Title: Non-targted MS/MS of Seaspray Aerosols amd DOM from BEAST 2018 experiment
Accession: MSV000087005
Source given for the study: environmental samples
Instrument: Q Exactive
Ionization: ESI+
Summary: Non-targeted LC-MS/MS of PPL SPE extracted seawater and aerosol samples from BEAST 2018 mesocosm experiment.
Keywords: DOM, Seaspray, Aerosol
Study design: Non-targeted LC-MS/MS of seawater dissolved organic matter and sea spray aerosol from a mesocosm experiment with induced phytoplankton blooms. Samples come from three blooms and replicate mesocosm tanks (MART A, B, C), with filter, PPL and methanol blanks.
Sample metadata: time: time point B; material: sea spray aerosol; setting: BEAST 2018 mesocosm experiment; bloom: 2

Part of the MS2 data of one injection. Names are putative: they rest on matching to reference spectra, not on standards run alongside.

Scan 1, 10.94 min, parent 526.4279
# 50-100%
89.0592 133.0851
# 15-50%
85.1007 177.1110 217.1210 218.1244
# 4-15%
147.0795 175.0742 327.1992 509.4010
Likely formula C27H56O8 ([M+NH4]+, ion C27H60NO8+). Class: Organooxygen compounds.
Candidates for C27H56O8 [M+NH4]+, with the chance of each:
CCCCCCCCCCCCCOCCOCCOCCOCCOCCOCCOCCO, p=0.30
CC(C)CCCCCCCCCCOCCOCCOCCOCCOCCOCCOCCO, p=0.16
other, p=0.54

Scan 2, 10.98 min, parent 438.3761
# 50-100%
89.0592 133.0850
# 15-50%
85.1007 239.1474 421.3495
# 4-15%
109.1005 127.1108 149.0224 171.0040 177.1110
Likely formula C23H48O6 ([M+NH4]+, ion C23H52NO6+).
Candidates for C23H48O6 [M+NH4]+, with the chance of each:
2-[2-[2-[2-(2-tridecoxyethoxy)ethoxy]ethoxy]ethoxy]ethanol, CCCCCCCCCCCCCOCCOCCOCCOCCOCCO, p=0.30
other, p=0.70

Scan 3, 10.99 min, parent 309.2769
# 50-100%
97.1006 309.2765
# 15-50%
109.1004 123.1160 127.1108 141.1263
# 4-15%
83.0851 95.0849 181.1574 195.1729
Likely formula C20H36O2 ([M+H]+, ion C20H37O2+).

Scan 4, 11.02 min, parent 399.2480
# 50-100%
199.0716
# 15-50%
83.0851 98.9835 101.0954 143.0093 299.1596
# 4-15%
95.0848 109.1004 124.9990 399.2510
Level 3: C18H39O7P | [M+H]+ | Tri(butoxyethyl)phosphate or isomer | CCCCOCCOP(=O)(OCCOCCCC)OCCOCCCC. Class: Organic phosphoric acids and derivatives.

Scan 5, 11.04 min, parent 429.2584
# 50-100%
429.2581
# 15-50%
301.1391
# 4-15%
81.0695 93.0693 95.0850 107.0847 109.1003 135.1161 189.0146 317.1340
Likely formula C24H38O5 ([M+Na]+, ion C24H38NaO5+).

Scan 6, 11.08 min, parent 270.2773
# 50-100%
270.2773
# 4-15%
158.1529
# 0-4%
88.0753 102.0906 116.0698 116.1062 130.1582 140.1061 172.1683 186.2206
Likely formula C17H35NO ([M+H]+, ion C17H36NO+).
Candidates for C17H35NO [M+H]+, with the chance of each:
N-octylnonanamide, CCCCCCCCNC(=O)CCCCCCCC, p=0.23
N-dodecylpentanamide, CCCCCCCCCCCCNC(=O)CCCC, p=0.09
amylamine-C12:0, CCCCCCCCCCCC(=O)NCCCCC, p=0.05
7-methyl-N-octyloctanamide, CCCCCCCCNC(=O)CCCCCC(C)C, p=0.03
other, p=0.60

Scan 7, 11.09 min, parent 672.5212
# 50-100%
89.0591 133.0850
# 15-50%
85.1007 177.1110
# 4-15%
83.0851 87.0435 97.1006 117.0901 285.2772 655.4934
Likely formula C34H70O11 ([M+NH4]+, ion C34H74NO11+).
Candidates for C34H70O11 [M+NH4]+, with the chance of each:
CCCCCCCCCCCCCCOCCOCCOCCOCCOCCOCCOCCOCCOCCOCCO, p=0.50
other, p=0.50

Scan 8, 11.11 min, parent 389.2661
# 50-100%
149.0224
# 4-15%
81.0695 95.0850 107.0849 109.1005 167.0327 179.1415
Composition C24H37O4+; not identified further.
Candidates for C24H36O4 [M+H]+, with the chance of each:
2-O-(2-cyclohexylethyl) 1-O-octyl benzene-1,2-dicarboxylate, CCCCCCCCOC(=O)c1ccccc1C(=O)OCCC1CCCCC1, p=0.11
2-O-(2-ethylcyclohexyl) 1-O-octyl benzene-1,2-dicarboxylate, CCCCCCCCOC(=O)c1ccccc1C(=O)OC1CCCCC1CC, p=0.06
CCCCC(CC)COC(=O)c1ccccc1C(=O)OCCC1CCCCC1, p=0.06
other, p=0.77

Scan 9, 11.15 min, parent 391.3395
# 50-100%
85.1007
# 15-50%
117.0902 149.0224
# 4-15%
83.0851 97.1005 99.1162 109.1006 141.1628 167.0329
Likely formula C22H46O5 ([M+H]+, ion C22H47O5+).
Candidates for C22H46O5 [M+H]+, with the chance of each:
CCCCCCCCCCOCC(C)OCC(C)OCC(C)OCC(C)O, p=0.30
2-[2-[2-(2-tetradecoxyethoxy)ethoxy]ethoxy]ethanol, CCCCCCCCCCCCCCOCCOCCOCCOCCO, p=0.18
2-[2-[2-(2-decoxypropoxy)propoxy]propoxy]propan-1-ol, CCCCCCCCCCOC(C)COC(C)COC(C)COC(C)CO, p=0.07
1-[2-[2-[2-(2-butoxyethoxy)ethoxy]ethoxy]ethoxy]decane, CCCCCCCCCCOCCOCCOCCOCCOCCCC, p=0.05
other, p=0.40

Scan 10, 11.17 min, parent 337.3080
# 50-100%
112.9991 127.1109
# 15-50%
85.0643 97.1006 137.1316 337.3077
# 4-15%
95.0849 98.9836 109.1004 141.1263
Composition C22H41O2+; not identified further.

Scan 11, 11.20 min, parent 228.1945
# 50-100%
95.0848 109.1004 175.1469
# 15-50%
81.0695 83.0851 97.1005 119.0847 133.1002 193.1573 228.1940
Composition C13H26NO2+; not identified further. Class: Fatty Acyls.

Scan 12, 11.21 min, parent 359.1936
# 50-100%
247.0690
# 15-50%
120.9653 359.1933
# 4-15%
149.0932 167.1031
Likely formula C16H33O5P ([M+Na]+, ion C16H33NaO5P+). Class: Organic phosphoric acids and derivatives.

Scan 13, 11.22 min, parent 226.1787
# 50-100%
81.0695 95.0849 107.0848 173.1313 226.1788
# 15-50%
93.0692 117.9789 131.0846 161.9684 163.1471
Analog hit: Brassylic acid | O=C(O)CCCCCCCCCCCC(=O)O | [M+H-H2O]+ | delta -0.9840 | +HN -O. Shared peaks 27, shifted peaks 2. Ion formula C13H24NO2+. The link is tentative.

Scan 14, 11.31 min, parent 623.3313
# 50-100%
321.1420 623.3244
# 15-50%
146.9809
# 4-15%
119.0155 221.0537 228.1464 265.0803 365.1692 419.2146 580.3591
Unknown.

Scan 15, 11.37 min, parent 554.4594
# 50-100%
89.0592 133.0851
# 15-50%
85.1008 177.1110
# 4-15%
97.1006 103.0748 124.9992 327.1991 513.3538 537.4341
Likely formula C29H60O8 ([M+NH4]+, ion C29H64NO8+). Class: Organooxygen compounds.
Candidates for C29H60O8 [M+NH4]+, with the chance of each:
CCCCCCCCCCCCCCCOCCOCCOCCOCCOCCOCCOCCO, p=0.48
other, p=0.52

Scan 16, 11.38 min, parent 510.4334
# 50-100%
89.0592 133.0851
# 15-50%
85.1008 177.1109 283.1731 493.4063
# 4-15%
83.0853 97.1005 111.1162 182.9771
Likely formula C27H56O7 ([M+NH4]+, ion C27H60NO7+). Class: Organooxygen compounds.
Candidates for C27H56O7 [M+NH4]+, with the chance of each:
CCCCCCCCCCCCCCCOCCOCCOCCOCCOCCOCCO, p=0.50
other, p=0.50

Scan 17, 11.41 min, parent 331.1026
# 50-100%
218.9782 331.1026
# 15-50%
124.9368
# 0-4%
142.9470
No confident match or formula.

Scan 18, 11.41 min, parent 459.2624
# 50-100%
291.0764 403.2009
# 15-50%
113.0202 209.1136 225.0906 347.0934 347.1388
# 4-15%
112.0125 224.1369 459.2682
Unassigned.

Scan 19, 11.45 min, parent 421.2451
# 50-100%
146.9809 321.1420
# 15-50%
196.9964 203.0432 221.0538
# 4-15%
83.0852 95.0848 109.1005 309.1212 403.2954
Likely formula C22H39O4P ([M+Na]+, ion C22H39NaO4P+). Class: Organic phosphoric acids and derivatives. Another ion of the same compound would help confirm this.

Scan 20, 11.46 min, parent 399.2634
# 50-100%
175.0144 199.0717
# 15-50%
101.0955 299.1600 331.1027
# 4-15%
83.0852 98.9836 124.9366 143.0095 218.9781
Likely formula C22H39O4P ([M+H]+, ion C22H40O4P+). Class: Organic phosphoric acids and derivatives.
Candidates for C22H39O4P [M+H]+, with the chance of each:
bis(2-ethylhexyl) phenyl phosphate, CCCCC(CC)COP(=O)(OCC(CC)CCCC)Oc1ccccc1, p=0.19
bis(6-methylheptyl) phenyl phosphate, CC(C)CCCCCOP(=O)(OCCCCCC(C)C)Oc1ccccc1, p=0.17
dioctyl phenyl phosphate, CCCCCCCCOP(=O)(OCCCCCCCC)Oc1ccccc1, p=0.10
hexadecyl phenyl hydrogen phosphate, CCCCCCCCCCCCCCCCOP(=O)(O)Oc1ccccc1, p=0.04
phenyl bis(2,4,4-trimethylpentan-2-yl) phosphate, CC(C)(C)CC(C)(C)OP(=O)(Oc1ccccc1)OC(C)(C)CC(C)(C)C, p=0.03
other, p=0.47
